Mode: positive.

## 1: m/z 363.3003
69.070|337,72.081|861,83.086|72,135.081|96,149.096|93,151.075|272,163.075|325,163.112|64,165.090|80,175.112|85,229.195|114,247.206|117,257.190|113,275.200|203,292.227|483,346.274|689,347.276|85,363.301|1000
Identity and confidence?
C22H39N2O2+; most likely C22H38N2O2 as [M+H]+. No structure assigned. Estimated probability 0.81. tR 292 s.
Peak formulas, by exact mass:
m/z 363.301 C22H39N2O2+ (precursor)
m/z 346.274 C22H36NO2+ (NH3 lost)
m/z 292.227 C18H30NO2+ (C4H9N lost)
m/z 275.200 C18H27O2+ (C4H12N2 lost)
m/z 247.206 C17H27O+
m/z 229.195 C17H25+
m/z 175.112 C12H15O+
m/z 165.090 C10H13O2+
m/z 163.112 C11H15O+
m/z 163.075 C10H11O2+
m/z 151.075 C9H11O2+
m/z 149.096 C10H13O+
m/z 135.081 C9H11O+
m/z 83.086 C6H11+
m/z 72.081 C4H10N+
m/z 69.070 C5H9+

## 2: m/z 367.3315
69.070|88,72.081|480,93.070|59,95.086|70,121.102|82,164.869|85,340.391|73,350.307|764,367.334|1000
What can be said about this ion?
Ion formula C22H43N2O2+; adduct and structure open. Estimated probability 0.99. tR 293 s.
Peak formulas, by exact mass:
m/z 367.334 C22H43N2O2+ (precursor)
m/z 350.307 C22H40NO2+ (NH3 lost)
m/z 121.102 C9H13+
m/z 95.086 C7H11+
m/z 93.070 C7H9+
m/z 72.081 C4H10N+
m/z 69.070 C5H9+

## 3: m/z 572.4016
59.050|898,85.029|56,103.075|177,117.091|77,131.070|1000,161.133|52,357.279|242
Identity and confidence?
C27H58NO11+; most likely C27H54O11 as [M+NH4]+. No structure assigned. Estimated probability 0.97. tR 296 s.
Chance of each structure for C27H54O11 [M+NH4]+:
CC(O)COC(C)COC(C)COC(C)COC(C)COC(C)COC(C)COC(C)COC(C)C(=O)O (in silico), p=0.10
CC(O)COC(C)COC(C)COC(C)C(=O)OC(C)COC(C)COC(C)COC(C)COC(C)CO, p=0.08
CC(O)COC(C)COC(C)COC(C)COC(C)COC(C)COC(C)COC(C)COCCC(=O)O, p=0.07
something else, p=0.75
Peak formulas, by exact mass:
m/z 161.133 C12H17+
m/z 131.070 C6H11O3+
m/z 117.091 C6H13O2+
m/z 103.075 C5H11O2+
m/z 85.029 C4H5O2+
m/z 59.050 C3H7O+

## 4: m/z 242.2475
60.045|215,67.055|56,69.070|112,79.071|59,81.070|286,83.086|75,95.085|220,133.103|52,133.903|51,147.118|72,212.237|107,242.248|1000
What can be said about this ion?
Ion formula C15H32NO+; adduct and structure open. Estimated probability 1.00. tR 299 s.
Peak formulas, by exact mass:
m/z 242.248 C15H32NO+ (precursor)
m/z 212.237 C14H30N+ (CH2O lost)
m/z 95.085 C7H11+
m/z 83.086 C6H11+
m/z 81.070 C6H9+
m/z 69.070 C5H9+
m/z 67.055 C5H7+
m/z 60.045 C2H6NO+

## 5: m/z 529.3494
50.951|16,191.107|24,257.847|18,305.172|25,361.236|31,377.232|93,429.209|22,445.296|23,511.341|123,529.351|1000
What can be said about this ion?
C30H50NaO6+; most likely C30H50O6 as [M+Na]+. No structure assigned. Likely class: Prenol lipids. Estimated probability 0.94. tR 304 s.
Peak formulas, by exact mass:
m/z 529.351 C30H50NaO6+ (precursor)
m/z 511.341 C30H48NaO5+ (H2O lost)
m/z 445.296 C27H41O5+ (C3H9NaO lost)
m/z 305.172 C16H26NaO4+
m/z 191.107 C12H15O2+

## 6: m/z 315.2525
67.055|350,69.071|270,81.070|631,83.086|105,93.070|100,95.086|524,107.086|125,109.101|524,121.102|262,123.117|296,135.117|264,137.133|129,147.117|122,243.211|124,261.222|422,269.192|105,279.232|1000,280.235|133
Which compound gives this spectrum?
Ion formula C18H35O4+; adduct and structure open. Estimated probability 1.00. tR 320 s.
Peak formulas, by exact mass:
m/z 279.232 C18H31O2+ (2 H2O lost)
m/z 261.222 C18H29O+ (3 H2O lost)
m/z 243.211 C18H27+ (H8O4 lost)
m/z 147.117 C11H15+
m/z 137.133 C10H17+
m/z 135.117 C10H15+
m/z 123.117 C9H15+
m/z 121.102 C9H13+
m/z 109.101 C8H13+
m/z 107.086 C8H11+
m/z 95.086 C7H11+
m/z 93.070 C7H9+
m/z 83.086 C6H11+
m/z 81.070 C6H9+
m/z 69.071 C5H9+
m/z 67.055 C5H7+

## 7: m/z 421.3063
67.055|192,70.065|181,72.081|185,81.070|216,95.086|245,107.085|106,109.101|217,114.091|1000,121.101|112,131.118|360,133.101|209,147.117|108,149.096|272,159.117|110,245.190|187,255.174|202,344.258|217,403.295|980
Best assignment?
C24H41N2O4+; most likely C24H40N2O4 as [M+H]+. No structure assigned. Estimated probability 0.80. tR 322 s.
Peak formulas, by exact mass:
m/z 403.295 C24H39N2O3+ (H2O lost)
m/z 344.258 C22H34NO2+ (C2H7NO2 lost)
m/z 245.190 C17H25O+
m/z 159.117 C12H15+
m/z 149.096 C10H13O+
m/z 147.117 C11H15+
m/z 133.101 C10H13+
m/z 131.118 C6H15N2O+
m/z 121.101 C9H13+
m/z 114.091 C6H12NO+
m/z 109.101 C8H13+
m/z 107.085 C8H11+
m/z 95.086 C7H11+
m/z 81.070 C6H9+
m/z 72.081 C4H10N+
m/z 70.065 C4H8N+
m/z 67.055 C5H7+

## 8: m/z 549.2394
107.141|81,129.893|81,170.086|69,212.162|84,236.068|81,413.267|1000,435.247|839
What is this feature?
No confident match or formula. tR 326 s.

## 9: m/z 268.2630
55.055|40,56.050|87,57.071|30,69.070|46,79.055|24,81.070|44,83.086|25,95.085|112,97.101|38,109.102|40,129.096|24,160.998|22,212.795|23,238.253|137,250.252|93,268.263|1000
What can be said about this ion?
Ion formula C17H34NO+; adduct and structure open. Estimated probability 1.00. tR 332 s.
Peak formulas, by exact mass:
m/z 268.263 C17H34NO+ (precursor)
m/z 238.253 C16H32N+ (CH2O lost)
m/z 109.102 C8H13+
m/z 97.101 C7H13+
m/z 95.085 C7H11+
m/z 83.086 C6H11+
m/z 81.070 C6H9+
m/z 79.055 C6H7+
m/z 69.070 C5H9+
m/z 57.071 C4H9+
m/z 56.050 C3H6N+
m/z 55.055 C4H7+

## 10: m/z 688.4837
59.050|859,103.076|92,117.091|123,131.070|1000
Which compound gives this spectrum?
C33H70NO13+; most likely C33H66O13 as [M+NH4]+. No structure assigned. Likely class: Organooxygen compounds. Estimated probability 0.96. tR 332 s.
Chance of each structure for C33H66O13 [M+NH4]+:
CC(O)COC(C)COC(C)COC(C)COC(C)COC(C)COC(C)COC(C)COC(C)COC(C)COC(C)C(=O)O (in silico), p=0.10
CC(O)COC(C)COC(C)COC(C)COC(C)COC(C)COC(C)COC(C)COC(C)COC(C)COCCC(=O)O, p=0.08
something else, p=0.82
Peak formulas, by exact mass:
m/z 131.070 C6H11O3+
m/z 117.091 C6H13O2+
m/z 103.076 C5H11O2+
m/z 59.050 C3H7O+

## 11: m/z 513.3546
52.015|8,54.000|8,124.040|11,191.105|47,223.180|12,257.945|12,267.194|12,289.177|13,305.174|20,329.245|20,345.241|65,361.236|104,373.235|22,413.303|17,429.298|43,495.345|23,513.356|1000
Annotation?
C30H50NaO5+; most likely C30H50O5 as [M+Na]+. No structure assigned. Likely class: Prenol lipids. Estimated probability 0.95. tR 335 s.
Peak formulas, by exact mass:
m/z 513.356 C30H50NaO5+ (precursor)
m/z 495.345 C30H48NaO4+ (H2O lost)
m/z 429.298 C25H42NaO4+ (C5H8O lost)
m/z 413.303 C25H42NaO3+
m/z 373.235 C21H34NaO4+
m/z 345.241 C20H34NaO3+
m/z 329.245 C20H34NaO2+
m/z 289.177 C16H26NaO3+
m/z 267.194 C14H28NaO3+
m/z 191.105 C10H16NaO2+

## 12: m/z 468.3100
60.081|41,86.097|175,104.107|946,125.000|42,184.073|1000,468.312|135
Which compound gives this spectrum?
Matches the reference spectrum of LPC 14:0: C22H47NO7P, ion [M]+. (lysophosphatidylcholine). tR 337 s.
Peak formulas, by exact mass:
m/z 468.312 C22H47NO7P+ (precursor)
m/z 184.073 C5H15NO4P+
m/z 125.000 C2H6O4P+
m/z 104.107 C5H14NO+
m/z 86.097 C5H12N+
m/z 60.081 C3H10N+

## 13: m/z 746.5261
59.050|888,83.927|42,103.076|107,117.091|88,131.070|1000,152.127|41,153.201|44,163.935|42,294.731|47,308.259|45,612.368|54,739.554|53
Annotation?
C36H76NO14+; most likely C36H72O14 as [M+NH4]+. No structure assigned. Likely class: Organooxygen compounds. Estimated probability 0.93. tR 350 s.
Chance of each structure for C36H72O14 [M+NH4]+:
CC(O)COC(C)COC(C)COC(C)COC(C)COC(C)COC(C)COC(C)COC(C)COC(C)COC(C)COCCC(=O)O, p=0.16
something else, p=0.84
Peak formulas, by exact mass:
m/z 308.259 C19H34NO2+
m/z 131.070 C6H11O3+
m/z 117.091 C6H13O2+
m/z 103.076 C5H11O2+
m/z 59.050 C3H7O+

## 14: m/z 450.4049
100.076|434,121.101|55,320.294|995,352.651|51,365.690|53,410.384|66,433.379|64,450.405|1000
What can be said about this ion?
C27H52N3O2+; most likely C27H51N3O2 as [M+H]+. No structure assigned. Estimated probability 0.95. tR 353 s.
Peak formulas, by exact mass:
m/z 450.405 C27H52N3O2+ (precursor)
m/z 433.379 C27H49N2O2+ (NH3 lost)
m/z 320.294 C21H38NO+
m/z 121.101 C9H13+
m/z 100.076 C5H10NO+

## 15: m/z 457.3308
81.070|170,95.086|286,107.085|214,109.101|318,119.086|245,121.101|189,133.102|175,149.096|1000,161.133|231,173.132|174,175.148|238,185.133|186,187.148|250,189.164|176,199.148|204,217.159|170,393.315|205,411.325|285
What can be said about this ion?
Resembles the [M+H]+ spectrum of Betulonic acid (C=C(C)C1CCC2(C(=O)O)CCC3(C)C(CCC4C5(C)CCC(=O)C(C)(C)C5CCC43C)C12, m/z 455.3520); the precursor differs by +O -CH2. Ion C29H45O4+, neutral C29H44O4. The scaffold is a hypothesis. tR 366 s.
Peak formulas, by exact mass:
m/z 411.325 C28H43O2+ (CH2O2 lost)
m/z 393.315 C28H41O+ (CH2O2 + H2O lost)
m/z 217.159 C15H21O+
m/z 189.164 C14H21+
m/z 187.148 C14H19+
m/z 185.133 C14H17+
m/z 175.148 C13H19+
m/z 173.132 C13H17+
m/z 161.133 C12H17+
m/z 149.096 C10H13O+
m/z 133.102 C10H13+
m/z 121.101 C9H13+
m/z 119.086 C9H11+
m/z 109.101 C8H13+
m/z 107.085 C8H11+
m/z 95.086 C7H11+
m/z 81.070 C6H9+

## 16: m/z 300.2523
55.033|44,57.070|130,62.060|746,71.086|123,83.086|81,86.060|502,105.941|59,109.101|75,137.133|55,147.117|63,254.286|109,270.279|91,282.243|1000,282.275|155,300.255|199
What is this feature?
C17H34NO3+; most likely C17H33NO3 as [M+H]+. No structure assigned. Estimated probability 0.84. tR 369 s.
Chance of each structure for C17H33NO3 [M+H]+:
CCCCCCCCCCCCC(=O)CC(=O)NCCO (in silico), p=0.06
2-[methyl(tetradecanoyl)amino]acetic acid, CCCCCCCCCCCCCC(=O)N(C)CC(=O)O, p=0.03
CCCCC(=O)CCCCCCCCCC(=O)NCCO (in silico), p=0.03
something else, p=0.88
Peak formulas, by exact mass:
m/z 300.255 C17H34NO3+ (precursor)
m/z 282.243 C17H32NO2+ (H2O lost)
m/z 147.117 C11H15+
m/z 137.133 C10H17+
m/z 109.101 C8H13+
m/z 86.060 C4H8NO+
m/z 83.086 C6H11+
m/z 71.086 C5H11+
m/z 62.060 C2H8NO+
m/z 57.070 C4H9+

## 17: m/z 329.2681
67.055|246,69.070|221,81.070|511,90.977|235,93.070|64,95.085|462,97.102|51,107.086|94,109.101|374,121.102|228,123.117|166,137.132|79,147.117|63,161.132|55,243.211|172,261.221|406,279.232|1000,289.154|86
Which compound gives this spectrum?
Ion formula C19H37O4+; adduct and structure open. Estimated probability 1.00. tR 375 s.
Peak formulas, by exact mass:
m/z 279.232 C18H31O2+ (CH6O2 lost)
m/z 261.221 C18H29O+ (CH8O3 lost)
m/z 243.211 C18H27+ (CH10O4 lost)
m/z 161.132 C12H17+
m/z 147.117 C11H15+
m/z 137.132 C10H17+
m/z 123.117 C9H15+
m/z 121.102 C9H13+
m/z 109.101 C8H13+
m/z 107.086 C8H11+
m/z 97.102 C7H13+
m/z 95.085 C7H11+
m/z 93.070 C7H9+
m/z 81.070 C6H9+
m/z 69.070 C5H9+
m/z 67.055 C5H7+

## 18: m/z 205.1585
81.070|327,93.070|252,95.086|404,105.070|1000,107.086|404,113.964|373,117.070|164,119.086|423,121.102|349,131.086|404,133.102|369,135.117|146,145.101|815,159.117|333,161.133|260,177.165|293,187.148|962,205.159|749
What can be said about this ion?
Ion formula C14H21O+; adduct and structure open. Estimated probability 1.00. tR 383 s.
Peak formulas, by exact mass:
m/z 205.159 C14H21O+ (precursor)
m/z 187.148 C14H19+ (H2O lost)
m/z 177.165 C13H21+ (CO lost)
m/z 161.133 C12H17+ (C2H4O lost)
m/z 159.117 C12H15+ (C2H6O lost)
m/z 145.101 C11H13+ (C3H8O lost)
m/z 135.117 C10H15+ (C4H6O lost)
m/z 133.102 C10H13+ (C4H8O lost)
m/z 131.086 C10H11+ (C4H10O lost)
m/z 121.102 C9H13+ (C5H8O lost)
m/z 119.086 C9H11+ (C5H10O lost)
m/z 117.070 C9H9+ (C5H12O lost)
m/z 107.086 C8H11+ (C6H10O lost)
m/z 105.070 C8H9+
m/z 95.086 C7H11+
m/z 93.070 C7H9+
m/z 81.070 C6H9+

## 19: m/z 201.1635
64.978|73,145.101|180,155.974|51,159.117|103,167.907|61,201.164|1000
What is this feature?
Ion formula C15H21+; adduct and structure open. Estimated probability 0.99. tR 385 s.
Peak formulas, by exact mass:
m/z 201.164 C15H21+ (precursor)
m/z 159.117 C12H15+ (C3H6 lost)
m/z 145.101 C11H13+ (C4H8 lost)

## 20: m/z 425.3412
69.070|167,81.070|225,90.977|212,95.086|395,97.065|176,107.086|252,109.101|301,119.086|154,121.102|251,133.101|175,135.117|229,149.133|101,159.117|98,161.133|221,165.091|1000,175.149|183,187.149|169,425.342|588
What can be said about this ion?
C29H45O2+; most likely C29H44O2 as [M+H]+. No structure assigned. Likely class: Prenol lipids. Estimated probability 0.84. tR 387 s.
Chance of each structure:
alpha-Tocotrienol, CC(C)=CCCC(C)=CCCC(C)=CCCC1(C)CCc2c(C)c(O)c(C)c(C)c2O1 as [M+H]+, p=0.50
C=C(CCC=C(C)CCC=C(C)CCC=C(C)C)CCc1c(C)c(O)c(C)c(C)c1O as [M+H]+, p=0.07
CC(C)=CCCC(C)=CCCC(C)=CCCC(C)(O)CCc1c(C)c(O)c(C)c(C)c1O as [M+H-H2O]+, p=0.05
C=CC(=C(C)CCC=C(C)CCCC(C)C)C1(C)CCc2c(C)c(O)c(C)c(C)c2O1 as [M+H]+, p=0.04
CC(C)=CCCC(C)=CCCC(C)=CCCC(C)(O)CCc1c(C)c(C)c(O)c(O)c1C as [M+H-H2O]+, p=0.04
something else, p=0.30
Peak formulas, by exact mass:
m/z 425.342 C29H45O2+ (precursor)
m/z 187.149 C14H19+
m/z 175.149 C13H19+
m/z 165.091 C10H13O2+
m/z 161.133 C12H17+
m/z 159.117 C12H15+
m/z 149.133 C11H17+
m/z 135.117 C10H15+
m/z 133.101 C10H13+
m/z 121.102 C9H13+
m/z 119.086 C9H11+
m/z 109.101 C8H13+
m/z 107.086 C8H11+
m/z 97.065 C6H9O+
m/z 95.086 C7H11+
m/z 81.070 C6H9+
m/z 69.070 C5H9+

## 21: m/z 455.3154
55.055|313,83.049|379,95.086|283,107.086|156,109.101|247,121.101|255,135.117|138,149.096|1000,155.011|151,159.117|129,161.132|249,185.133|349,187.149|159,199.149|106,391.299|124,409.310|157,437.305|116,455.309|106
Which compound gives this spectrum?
Ion formula C29H43O4+; adduct and structure open. Estimated probability 0.97. tR 389 s.
Peak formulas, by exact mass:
m/z 437.305 C29H41O3+ (H2O lost)
m/z 409.310 C28H41O2+ (CH2O2 lost)
m/z 391.299 C28H39O+ (CH2O2 + H2O lost)
m/z 199.149 C15H19+
m/z 187.149 C14H19+
m/z 185.133 C14H17+
m/z 161.132 C12H17+
m/z 159.117 C12H15+
m/z 149.096 C10H13O+
m/z 135.117 C10H15+
m/z 121.101 C9H13+
m/z 109.101 C8H13+
m/z 107.086 C8H11+
m/z 95.086 C7H11+
m/z 83.049 C5H7O+
m/z 55.055 C4H7+

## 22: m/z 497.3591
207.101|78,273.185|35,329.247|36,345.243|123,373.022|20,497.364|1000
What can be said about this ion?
No confident match or formula. tR 400 s.

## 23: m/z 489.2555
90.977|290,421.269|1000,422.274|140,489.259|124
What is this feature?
Unknown. tR 405 s.

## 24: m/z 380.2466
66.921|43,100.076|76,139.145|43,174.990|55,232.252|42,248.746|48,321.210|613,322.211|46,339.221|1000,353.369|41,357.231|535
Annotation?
Unassigned. tR 417 s.

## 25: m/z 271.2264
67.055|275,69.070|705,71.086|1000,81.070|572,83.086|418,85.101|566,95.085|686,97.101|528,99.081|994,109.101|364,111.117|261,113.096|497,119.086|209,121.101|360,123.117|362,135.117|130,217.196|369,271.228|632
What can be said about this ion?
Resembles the [M+H-H2O]+ spectrum of FA 18:1;O2 (m/z 297.2424); the precursor differs by -C2H2. That gives C16H31O3+. The formula is firmer than the structure. tR 448 s.
Peak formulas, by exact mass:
m/z 271.228 C16H31O3+ (precursor)
m/z 217.196 C16H25+ (3 H2O lost)
m/z 135.117 C10H15+
m/z 123.117 C9H15+
m/z 121.101 C9H13+
m/z 119.086 C9H11+
m/z 113.096 C7H13O+
m/z 111.117 C8H15+
m/z 109.101 C8H13+
m/z 99.081 C6H11O+
m/z 97.101 C7H13+
m/z 95.085 C7H11+
m/z 85.101 C6H13+
m/z 83.086 C6H11+
m/z 81.070 C6H9+
m/z 71.086 C5H11+
m/z 69.070 C5H9+
m/z 67.055 C5H7+

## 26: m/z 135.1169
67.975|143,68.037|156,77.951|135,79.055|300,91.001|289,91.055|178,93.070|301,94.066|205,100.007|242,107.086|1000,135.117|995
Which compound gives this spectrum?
Ion formula C10H15+; adduct and structure open. Estimated probability 1.00. tR 453 s.
Peak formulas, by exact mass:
m/z 135.117 C10H15+ (precursor)
m/z 107.086 C8H11+ (C2H4 lost)
m/z 93.070 C7H9+ (C3H6 lost)
m/z 91.055 C7H7+ (C3H8 lost)
m/z 79.055 C6H7+ (C4H8 lost)

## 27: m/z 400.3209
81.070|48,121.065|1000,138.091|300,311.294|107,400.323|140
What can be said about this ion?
C26H42NO2+; most likely C26H41NO2 as [M+H]+. No structure assigned. Likely class: Phenols. Estimated probability 0.78. tR 459 s.
Peak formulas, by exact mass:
m/z 400.323 C26H42NO2+ (precursor)
m/z 311.294 C20H39O2+ (C6H3N lost)
m/z 138.091 C8H12NO+
m/z 121.065 C8H9O+
m/z 81.070 C6H9+

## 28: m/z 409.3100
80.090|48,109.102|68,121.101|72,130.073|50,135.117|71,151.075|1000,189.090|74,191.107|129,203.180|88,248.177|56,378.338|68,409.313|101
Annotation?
Ion formula C28H41O2+; adduct and structure open. Estimated probability 0.97. tR 465 s.
Peak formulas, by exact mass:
m/z 409.313 C28H41O2+ (precursor)
m/z 203.180 C15H23+
m/z 191.107 C12H15O2+
m/z 189.090 C12H13O2+
m/z 151.075 C9H11O2+
m/z 135.117 C10H15+
m/z 121.101 C9H13+
m/z 109.102 C8H13+

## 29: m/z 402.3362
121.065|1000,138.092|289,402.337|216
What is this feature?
C26H44NO2+; most likely C26H43NO2 as [M+H]+. No structure assigned. Likely class: Phenols. Estimated probability 0.94. tR 484 s.
Peak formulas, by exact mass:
m/z 402.337 C26H44NO2+ (precursor)
m/z 138.092 C8H12NO+
m/z 121.065 C8H9O+

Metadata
Organism: Rattus norvegicus
MS platform: Q Exactive
Preparation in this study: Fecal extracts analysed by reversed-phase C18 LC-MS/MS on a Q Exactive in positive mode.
Sample: treatment: control diet; material: feces
Study: ONR Primary - Rat - fecal
Repository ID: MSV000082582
